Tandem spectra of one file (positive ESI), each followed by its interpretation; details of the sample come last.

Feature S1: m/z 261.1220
261.1226[100] [C14H17N2O3+ (precursor)]  136.0756[15] [C8H10NO+ (C6H7NO2 lost)]  155.0821[6] [C7H11N2O2+ (C7H6O lost)]  107.0490[6] [C7H7O+ (C7H10N2O2 lost)]  233.1277[3] [C13H17N2O2+ (CO lost)]  154.0726[2]  98.0585[1] [C5H8NO+ (C9H9NO2 lost)]  155.0583[1]  91.0501[1]  188.0988[1]  119.0473[1] [C8H7O+ (C6H10N2O2 lost)]  156.0832[1]  235.1313[1]  147.0385[1]  108.0535[1]  164.0668[1]  222.1575[1]  113.0721[1] [C5H9N2O+ (C9H8O2 lost)]
-> C14H16N2O3, [M+H]+: cyclo(tyrosyl-prolyl) or an isomer (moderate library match). O=C1C(Cc2ccc(O)cc2)N=C(O)C2CCCN12. RT 121 s.

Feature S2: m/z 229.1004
181.0969[100] [C9H13N2O2+ (CH4S lost)]  229.0975[61] [C10H17N2O2S+ (precursor)]  207.9932[16]  182.0962[14]  211.1371[12]  183.0941[12] [C9H15N2S+ (CH2O2 lost)]  224.2814[3]
-> Ion C10H17N2O2S+, likely [M+H]+ of C10H16N2O2S; structure open. RT 129 s.
Possible structures for C10H16N2O2S [M+H]+ (probability): 35% cyclo(methionylpropyl), CSCCC1NC(=O)C2CCCN2C1=O | 3% CSCCc1ncc(C(C)C)n(O)c1=O | 62% not listed

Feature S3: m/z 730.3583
730.3591[100] [C35H52N7O8S+ (precursor)]  244.1643[49] [C11H22N3O3+]  217.1326[14] [C13H17N2O+]  340.1320[7]  488.2833[7]  226.1531[5] [C11H20N3O2+]  245.1628[5] [C15H21N2O+]  527.2823[4]  341.1314[3]  269.1134[3]  391.2341[3]  245.1321[3]  218.1378[3]  205.1180[3]  212.1356[2] [C5H18N5O4+]  487.2089[2]  167.0844[2]  129.1021[2]  428.2065[2]  257.0992[2]  459.2075[2]  226.1232[2]  342.1245[2]  209.1226[1]  675.3587[1]  728.4062[1]  199.1455[1]  278.1577[1]  316.1623[1]  147.1129[1]  337.1562[1]  285.1042[1]  246.1725[1]  258.0968[1]  727.9181[1]  314.6569[1]
-> Ion C35H52N7O8S+, likely [M+H]+ of C35H51N7O8S; structure open. RT 179 s.
Possible structures for C35H51N7O8S [M+H]+ (probability): 23% CSCCC(NC(=O)C1CCC(=O)N1)C(=O)N1CCCC1C(=O)NC(Cc1ccccc1)C(=O)N1CCCC1C(=O)NC(CCCCN)C(=O)O (in silico) | 77% not listed

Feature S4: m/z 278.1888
278.1890[100] [C20H24N+ (precursor)]  233.1300[18] [C18H17+ (C2H7N lost)]  218.1103[4]  234.1342[4]  191.0831[4] [C15H11+ (C5H13N lost)]  91.0544[3] [C7H7+ benzyl/tropylium]  117.0687[3] [C9H9+ (C11H15N lost)]  105.0694[3] [C8H9+ (C12H15N lost)]  205.0987[2] [C16H13+ (C4H11N lost)]  179.0843[2] [C14H11+ (C6H13N lost)]  178.0780[2]  204.0904[1]  155.0852[1] [C12H11+ (C8H13N lost)]  192.0924[1]  203.0844[1]  219.1120[1]  92.0555[1]
-> C20H23N, seen as [M+H]+. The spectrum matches Amitriptyline, CN(C)CCC=C1c2ccccc2CCc2ccccc21 (MSI level 2). Regioisomers cannot be ruled out by MS2. RT 244 s.

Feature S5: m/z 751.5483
579.5314[100] [C37H71O4+ (C3H9O6P lost)]  580.5439[52]  565.5128[24]  299.2596[12] [C18H35O3+]  579.4276[11]  117.0895[11] [C6H13O2+]  581.5326[11]  335.2452[10]  203.1224[10]  581.5049[10] [C36H70O3P+ (C4H10O7 lost)]  463.0065[9]  711.9290[9]  263.2711[8] [C19H35+]  523.4622[8]  355.2841[7] [C21H39O4+]  582.5594[6]  580.4986[5]  322.2052[5]  404.1997[5]  709.3803[4]  581.7183[4]  749.4391[4]  566.5165[3]  581.6537[3]  747.4842[3]  214.9660[3]
-> Ion C40H80O10P+, likely [M+H]+ of C40H79O10P; structure open. Class: Glycerophospholipids. RT 495 s.

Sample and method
Organism or sample type: Staphylococcus aureus
Instrument: maXis
Study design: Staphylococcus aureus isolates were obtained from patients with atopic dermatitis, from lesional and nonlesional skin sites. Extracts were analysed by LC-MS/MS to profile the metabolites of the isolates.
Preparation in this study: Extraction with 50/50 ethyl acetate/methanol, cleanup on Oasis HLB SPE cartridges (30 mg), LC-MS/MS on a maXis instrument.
Run details: material: bacterial isolate extract; extract: ethyl acetate/methanol 50/50, SPE Oasis HLB; clinical group: atopic dermatitis
Dataset: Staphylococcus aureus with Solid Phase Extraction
Tags: metabolomics, LC-MS
Repository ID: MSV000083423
